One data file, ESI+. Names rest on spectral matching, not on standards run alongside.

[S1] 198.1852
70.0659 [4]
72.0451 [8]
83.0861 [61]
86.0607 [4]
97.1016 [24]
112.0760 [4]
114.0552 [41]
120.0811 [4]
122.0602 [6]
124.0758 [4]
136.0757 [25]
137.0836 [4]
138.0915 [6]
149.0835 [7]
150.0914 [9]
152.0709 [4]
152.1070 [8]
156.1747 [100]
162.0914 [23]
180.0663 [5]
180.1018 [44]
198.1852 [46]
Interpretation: The ion is C12H24NO+. RT 2.7 min.
Candidates for C12H23NO [M+H]+, with the chance of each: N-[(E)-dec-2-enyl]acetamide, CCCCCCCC=CCNC(C)=O, p=0.30; something else, p=0.70
Peak assignments: 72.0451: C3H6NO+; 83.0861: C6H11+; 86.0607: C4H8NO+; 97.1016: C7H13+; 156.1747: C10H22N+; 198.1852: C12H24NO+ precursor

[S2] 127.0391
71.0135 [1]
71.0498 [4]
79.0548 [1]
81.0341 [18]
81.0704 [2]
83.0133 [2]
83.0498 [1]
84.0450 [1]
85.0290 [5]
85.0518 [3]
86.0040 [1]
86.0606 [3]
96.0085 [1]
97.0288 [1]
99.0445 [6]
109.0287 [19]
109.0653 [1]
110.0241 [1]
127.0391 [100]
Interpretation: The ion is C6H7O3+. RT 2.6 min.
Peak assignments: 71.0498: C4H7O+; 81.0341: C5H5O+; 83.0133: C4H3O2+; 83.0498: C5H7O+; 85.0290: C4H5O2+; 97.0288: C5H5O2+; 99.0445: C5H7O2+; 109.0287: C6H5O2+; 127.0391: C6H7O3+ precursor

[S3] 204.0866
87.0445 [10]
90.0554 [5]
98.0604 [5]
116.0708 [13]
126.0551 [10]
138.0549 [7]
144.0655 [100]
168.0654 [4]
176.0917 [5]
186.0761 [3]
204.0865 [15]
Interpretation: The ion is C8H14NO5+. RT 2.4 min.
Peak assignments: 87.0445: C4H7O2+; 90.0554: C3H8NO2+; 98.0604: C5H8NO+; 116.0708: C5H10NO2+; 126.0551: C6H8NO2+; 138.0549: C7H8NO2+; 144.0655: C6H10NO3+; 176.0917: C7H14NO4+; 204.0865: C8H14NO5+ precursor

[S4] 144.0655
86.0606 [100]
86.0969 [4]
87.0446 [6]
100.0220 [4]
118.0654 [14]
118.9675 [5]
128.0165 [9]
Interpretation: The ion is C6H10NO3+. Possibly formed in the source. RT 2.9 min.
Peak assignments: 86.0606: C4H8NO+; 87.0446: C4H7O2+

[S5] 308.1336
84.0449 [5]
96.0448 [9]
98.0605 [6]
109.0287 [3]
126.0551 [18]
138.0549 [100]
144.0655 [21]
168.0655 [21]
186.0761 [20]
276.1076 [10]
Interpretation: Ion C12H22NO8+, likely [M+H]+ of C12H21NO8; structure open. Likely class: Organooxygen compounds. RT 2.9 min.
Candidates for C12H21NO8 [M+H]+, with the chance of each: COC1OC(CO)C(O)C(OC(C)C(=O)O)C1NC(C)=O, p=0.47; something else, p=0.53
Peak assignments: 84.0449: C4H6NO+; 96.0448: C5H6NO+; 98.0605: C5H8NO+; 126.0551: C6H8NO2+; 138.0549: C7H8NO2+; 144.0655: C6H10NO3+; 168.0655: C8H10NO3+; 186.0761: C8H12NO4+; 276.1076: C11H18NO7+

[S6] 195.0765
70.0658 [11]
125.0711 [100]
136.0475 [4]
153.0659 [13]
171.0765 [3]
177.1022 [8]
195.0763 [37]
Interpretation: The ion is C9H11N2O3+. RT 2.6 min.
Peak assignments: 70.0658: C4H8N+; 125.0711: C6H9N2O+; 153.0659: C7H9N2O2+; 195.0763: C9H11N2O3+ precursor

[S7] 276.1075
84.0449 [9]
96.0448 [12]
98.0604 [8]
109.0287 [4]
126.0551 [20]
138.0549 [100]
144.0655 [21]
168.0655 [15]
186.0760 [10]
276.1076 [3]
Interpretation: The ion is C11H18NO7+. RT 2.8 min.
Peak assignments: 84.0449: C4H6NO+; 96.0448: C5H6NO+; 98.0604: C5H8NO+; 126.0551: C6H8NO2+; 138.0549: C7H8NO2+; 144.0655: C6H10NO3+; 168.0655: C8H10NO3+; 186.0760: C8H12NO4+; 276.1076: C11H18NO7+ precursor

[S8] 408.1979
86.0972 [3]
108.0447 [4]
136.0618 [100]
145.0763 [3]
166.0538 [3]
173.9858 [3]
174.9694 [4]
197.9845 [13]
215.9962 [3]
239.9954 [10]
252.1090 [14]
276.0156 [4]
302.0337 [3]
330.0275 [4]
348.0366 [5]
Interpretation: Unassigned. RT 2.9 min.

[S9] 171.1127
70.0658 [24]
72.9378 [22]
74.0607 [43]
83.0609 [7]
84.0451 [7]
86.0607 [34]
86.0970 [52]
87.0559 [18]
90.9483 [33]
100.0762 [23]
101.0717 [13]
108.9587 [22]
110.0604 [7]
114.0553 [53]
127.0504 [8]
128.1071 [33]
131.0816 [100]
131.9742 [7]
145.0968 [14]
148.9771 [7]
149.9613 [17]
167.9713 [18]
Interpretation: The ion is C8H15N2O2+. RT 2.7 min.
Peak assignments: 70.0658: C4H8N+; 74.0607: C3H8NO+; 83.0609: C4H7N2+; 84.0451: C4H6NO+; 86.0607: C4H8NO+; 86.0970: C5H12N+; 87.0559: C3H7N2O+; 100.0762: C5H10NO+; 101.0717: C4H9N2O+; 110.0604: C6H8NO+; 114.0553: C5H8NO2+; 127.0504: C5H7N2O2+; 128.1071: C7H14NO+; 131.0816: C5H11N2O2+; 145.0968: C6H13N2O2+

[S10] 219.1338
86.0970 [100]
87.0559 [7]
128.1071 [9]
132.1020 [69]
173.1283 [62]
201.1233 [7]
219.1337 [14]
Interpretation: Ion C9H19N2O4+, likely [M+H]+ of C9H18N2O4; structure open. Likely class: Carboxylic acids and derivatives. RT 2.6 min.
Candidates for C9H18N2O4 [M+H]+, with the chance of each: Serylleucine, CC(C)CC(NC(=O)C(N)CO)C(=O)O, p=0.30; Ser-Ile, CCC(C)C(NC(=O)C(N)CO)C(=O)O, p=0.06; something else, p=0.64
Peak assignments: 86.0970: C5H12N+; 87.0559: C3H7N2O+; 128.1071: C7H14NO+; 132.1020: C6H14NO2+; 173.1283: C8H17N2O2+; 201.1233: C9H17N2O3+; 219.1337: C9H19N2O4+ precursor

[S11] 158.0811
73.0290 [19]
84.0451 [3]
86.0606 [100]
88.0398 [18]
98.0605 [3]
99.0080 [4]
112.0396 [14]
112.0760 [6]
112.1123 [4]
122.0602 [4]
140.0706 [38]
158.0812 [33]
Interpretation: The ion is C7H12NO3+. RT 2.1 min.
Peak assignments: 73.0290: C3H5O2+; 86.0606: C4H8NO+; 88.0398: C3H6NO2+; 112.0396: C5H6NO2+; 112.0760: C6H10NO+; 140.0706: C7H10NO2+; 158.0812: C7H12NO3+ precursor

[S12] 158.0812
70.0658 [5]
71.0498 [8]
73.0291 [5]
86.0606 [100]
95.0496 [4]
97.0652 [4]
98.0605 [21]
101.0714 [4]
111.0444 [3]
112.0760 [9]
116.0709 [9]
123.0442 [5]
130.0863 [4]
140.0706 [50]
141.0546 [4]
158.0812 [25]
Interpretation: The ion is C7H12NO3+. RT 2.5 min.
Peak assignments: 70.0658: C4H8N+; 71.0498: C4H7O+; 73.0291: C3H5O2+; 86.0606: C4H8NO+; 98.0605: C5H8NO+; 112.0760: C6H10NO+; 116.0709: C5H10NO2+; 123.0442: C7H7O2+; 140.0706: C7H10NO2+; 158.0812: C7H12NO3+ precursor

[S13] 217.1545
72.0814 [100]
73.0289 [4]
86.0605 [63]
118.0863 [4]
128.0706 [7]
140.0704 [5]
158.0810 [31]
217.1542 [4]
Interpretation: Ion C10H21N2O3+, likely [M+H]+ of C10H20N2O3; structure open. Likely class: Carboxylic acids and derivatives. RT 2.2 min.
Peak assignments: 72.0814: C4H10N+; 86.0605: C4H8NO+; 118.0863: C5H12NO2+; 128.0706: C6H10NO2+; 140.0704: C7H10NO2+; 158.0810: C7H12NO3+; 217.1542: C10H21N2O3+ precursor

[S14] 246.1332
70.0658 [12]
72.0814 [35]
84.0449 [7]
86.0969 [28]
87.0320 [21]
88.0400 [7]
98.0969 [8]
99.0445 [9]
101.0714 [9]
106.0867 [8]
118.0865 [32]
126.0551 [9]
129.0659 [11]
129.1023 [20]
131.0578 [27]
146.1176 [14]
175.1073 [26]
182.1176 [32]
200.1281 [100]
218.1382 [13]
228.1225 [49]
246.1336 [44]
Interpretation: The ion is C11H20NO5+. Likely class: Carboxylic acids and derivatives. RT 2.4 min.
Peak assignments: 70.0658: C4H8N+; 72.0814: C4H10N+; 84.0449: C4H6NO+; 86.0969: C5H12N+; 88.0400: C3H6NO2+; 98.0969: C6H12N+; 99.0445: C5H7O2+; 106.0867: C4H12NO2+; 118.0865: C5H12NO2+; 126.0551: C6H8NO2+; 146.1176: C7H16NO2+; 182.1176: C10H16NO2+; 200.1281: C10H18NO3+; 218.1382: C10H20NO4+; 228.1225: C11H18NO4+; 246.1336: C11H20NO5+ precursor

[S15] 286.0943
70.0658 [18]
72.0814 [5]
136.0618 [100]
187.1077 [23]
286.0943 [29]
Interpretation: No annotation. RT 2.4 min.

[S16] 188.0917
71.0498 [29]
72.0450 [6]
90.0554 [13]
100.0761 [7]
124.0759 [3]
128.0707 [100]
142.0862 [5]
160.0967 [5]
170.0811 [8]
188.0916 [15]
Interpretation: Ion C8H14NO4+, likely [M+H]+ of C8H13NO4; structure open. RT 2.3 min.
Peak assignments: 71.0498: C4H7O+; 72.0450: C3H6NO+; 90.0554: C3H8NO2+; 100.0761: C5H10NO+; 128.0707: C6H10NO2+; 142.0862: C7H12NO2+; 160.0967: C7H14NO3+; 170.0811: C8H12NO3+; 188.0916: C8H14NO4+ precursor

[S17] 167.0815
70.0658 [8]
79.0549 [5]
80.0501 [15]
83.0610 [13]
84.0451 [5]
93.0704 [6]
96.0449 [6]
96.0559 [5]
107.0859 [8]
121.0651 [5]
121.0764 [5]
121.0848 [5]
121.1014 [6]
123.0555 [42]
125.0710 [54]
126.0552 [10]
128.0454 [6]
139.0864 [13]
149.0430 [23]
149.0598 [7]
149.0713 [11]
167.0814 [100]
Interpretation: The ion is C8H11N2O2+. RT 2.7 min.
Peak assignments: 70.0658: C4H8N+; 79.0549: C6H7+; 80.0501: C5H6N+; 83.0610: C4H7N2+; 84.0451: C4H6NO+; 93.0704: C7H9+; 96.0449: C5H6NO+; 121.0764: C7H9N2+; 123.0555: C6H7N2O+; 125.0710: C6H9N2O+; 126.0552: C6H8NO2+; 139.0864: C7H11N2O+; 149.0713: C8H9N2O+; 167.0814: C8H11N2O2+ precursor

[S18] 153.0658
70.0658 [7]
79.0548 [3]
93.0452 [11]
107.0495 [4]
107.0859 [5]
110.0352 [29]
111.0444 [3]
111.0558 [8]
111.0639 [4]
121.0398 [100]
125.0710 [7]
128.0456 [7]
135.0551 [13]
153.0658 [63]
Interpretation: Ion C7H9N2O2+, likely [M+H]+ of C7H8N2O2; structure open. RT 2.7 min.
Peak assignments: 70.0658: C4H8N+; 93.0452: C5H5N2+; 111.0558: C5H7N2O+; 121.0398: C6H5N2O+; 125.0710: C6H9N2O+; 135.0551: C7H7N2O+; 153.0658: C7H9N2O2+ precursor

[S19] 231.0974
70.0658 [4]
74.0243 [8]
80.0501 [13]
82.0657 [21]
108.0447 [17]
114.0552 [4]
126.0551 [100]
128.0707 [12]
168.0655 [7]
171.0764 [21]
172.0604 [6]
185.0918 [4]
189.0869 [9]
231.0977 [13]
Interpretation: Ion C9H15N2O5+, likely [M+H]+ of C9H14N2O5; structure open. RT 2.3 min.
Peak assignments: 74.0243: C2H4NO2+; 80.0501: C5H6N+; 82.0657: C5H8N+; 108.0447: C6H6NO+; 114.0552: C5H8NO2+; 126.0551: C6H8NO2+; 128.0707: C6H10NO2+; 168.0655: C8H10NO3+; 171.0764: C7H11N2O3+; 172.0604: C7H10NO4+; 189.0869: C7H13N2O4+; 231.0977: C9H15N2O5+ precursor

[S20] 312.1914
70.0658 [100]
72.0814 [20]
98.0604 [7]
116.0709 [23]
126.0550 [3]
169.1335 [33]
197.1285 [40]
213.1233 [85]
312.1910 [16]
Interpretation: C15H25N3O4, seen as [M+H]+. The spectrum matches Val-pro-pro, CC(C)C(N)C(=O)N1CCCC1C(=O)N1CCCC1C(=O)O (MSI level 2). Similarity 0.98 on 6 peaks. RT 2.9 min.
Peak assignments: 70.0658: C4H8N+ pyrrolinium (proline/pyrrolidine immonium); 72.0814: C4H10N+ valine immonium; 116.0709: C5H10NO2+ (piece *N1CCCC1C(=O)O); 169.1335: C9H17N2O+ (piece *C1CCCN1C(=O)C(N)C(C)C); 197.1285: C10H17N2O2+ (piece *C(=O)C1CCCN1C(=O)C(N)C(C)C); 213.1233: C10H17N2O3+ (piece *N1CCCC1C(=O)N1CCCC1C(=O)O); 312.1910: C15H26N3O4+ precursor

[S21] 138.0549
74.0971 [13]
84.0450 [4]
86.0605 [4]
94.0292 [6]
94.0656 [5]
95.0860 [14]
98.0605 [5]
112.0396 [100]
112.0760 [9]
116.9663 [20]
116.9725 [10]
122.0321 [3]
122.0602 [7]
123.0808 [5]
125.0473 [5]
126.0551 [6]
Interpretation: The ion is C7H8NO2+. RT 2.2 min.
Peak assignments: 84.0450: C4H6NO+; 94.0292: C5H4NO+; 94.0656: C6H8N+; 112.0396: C5H6NO2+

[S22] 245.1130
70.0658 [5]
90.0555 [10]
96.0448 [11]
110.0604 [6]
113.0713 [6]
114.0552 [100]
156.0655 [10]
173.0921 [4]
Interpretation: The ion is C10H17N2O5+. Likely class: Carboxylic acids and derivatives. RT 2.8 min.
Peak assignments: 70.0658: C4H8N+; 90.0555: C3H8NO2+; 96.0448: C5H6NO+; 110.0604: C6H8NO+; 113.0713: C5H9N2O+; 114.0552: C5H8NO2+; 156.0655: C7H10NO3+; 173.0921: C7H13N2O3+

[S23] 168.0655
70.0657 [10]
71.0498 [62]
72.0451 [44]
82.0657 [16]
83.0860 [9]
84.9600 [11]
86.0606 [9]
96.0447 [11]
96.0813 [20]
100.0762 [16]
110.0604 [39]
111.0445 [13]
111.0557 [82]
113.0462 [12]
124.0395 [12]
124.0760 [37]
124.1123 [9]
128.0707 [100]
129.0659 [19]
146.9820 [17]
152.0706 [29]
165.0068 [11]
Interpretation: The ion is C8H10NO3+. RT 2.7 min.
Peak assignments: 70.0657: C4H8N+; 71.0498: C4H7O+; 72.0451: C3H6NO+; 82.0657: C5H8N+; 86.0606: C4H8NO+; 96.0447: C5H6NO+; 96.0813: C6H10N+; 110.0604: C6H8NO+; 111.0445: C6H7O2+; 124.0395: C6H6NO2+; 124.0760: C7H10NO+

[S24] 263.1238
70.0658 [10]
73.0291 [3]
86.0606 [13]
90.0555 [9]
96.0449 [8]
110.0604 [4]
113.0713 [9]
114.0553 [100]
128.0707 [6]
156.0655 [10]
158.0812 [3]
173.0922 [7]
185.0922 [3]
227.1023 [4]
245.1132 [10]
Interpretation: The ion is C10H19N2O6+. Likely class: Carboxylic acids and derivatives. RT 2.8 min.
Peak assignments: 70.0658: C4H8N+; 86.0606: C4H8NO+; 90.0555: C3H8NO2+; 96.0449: C5H6NO+; 110.0604: C6H8NO+; 113.0713: C5H9N2O+; 114.0553: C5H8NO2+; 128.0707: C6H10NO2+; 156.0655: C7H10NO3+; 173.0922: C7H13N2O3+; 245.1132: C10H17N2O5+

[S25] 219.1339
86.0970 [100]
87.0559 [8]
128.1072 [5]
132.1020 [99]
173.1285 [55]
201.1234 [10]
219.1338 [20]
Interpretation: Ion C9H19N2O4+, likely [M+H]+ of C9H18N2O4; structure open. RT 3.0 min.
Candidates for C9H18N2O4 [M+H]+, with the chance of each: Serylleucine, CC(C)CC(NC(=O)C(N)CO)C(=O)O, p=0.30; Ser-Ile, CCC(C)C(NC(=O)C(N)CO)C(=O)O, p=0.06; something else, p=0.64
Peak assignments: 86.0970: C5H12N+; 87.0559: C3H7N2O+; 128.1072: C7H14NO+; 132.1020: C6H14NO2+; 173.1285: C8H17N2O2+; 201.1234: C9H17N2O3+; 219.1338: C9H19N2O4+ precursor

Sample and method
Species: Streptomyces scabies
Mass spectrometer: Q Exactive
Sample: genotype: knockout; medium: OBA; extract: methanol
Data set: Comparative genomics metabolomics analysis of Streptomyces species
